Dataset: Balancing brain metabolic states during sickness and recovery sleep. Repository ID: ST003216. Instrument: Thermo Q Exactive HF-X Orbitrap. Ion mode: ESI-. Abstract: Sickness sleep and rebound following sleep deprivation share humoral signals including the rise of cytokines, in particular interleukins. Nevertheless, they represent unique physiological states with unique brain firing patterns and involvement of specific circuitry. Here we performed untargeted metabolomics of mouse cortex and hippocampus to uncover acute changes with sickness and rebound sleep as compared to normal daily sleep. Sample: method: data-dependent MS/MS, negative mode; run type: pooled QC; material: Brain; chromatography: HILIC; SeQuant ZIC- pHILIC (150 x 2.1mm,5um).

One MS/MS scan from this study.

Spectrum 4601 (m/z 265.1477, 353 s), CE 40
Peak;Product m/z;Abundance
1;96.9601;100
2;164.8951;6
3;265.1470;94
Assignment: Likely formula C12H26O4S ([M-H]-, ion C12H25O4S-). Likely class: Organic sulfuric acids and derivatives.
Structure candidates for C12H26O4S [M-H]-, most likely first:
Dodecyl sulfate, CCCCCCCCCCCCOS(=O)(=O)O (25%)
dodecan-5-yl hydrogen sulfate, CCCCCCCC(CCCC)OS(=O)(=O)O (6%)
dodecan-6-yl hydrogen sulfate, CCCCCCC(CCCCC)OS(=O)(=O)O (6%)
7-methylundecyl hydrogen sulfate, CCCCC(C)CCCCCCOS(=O)(=O)O (5%)
not listed (58%)
Peak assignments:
265.1470: precursor
96.9601: HO4S-
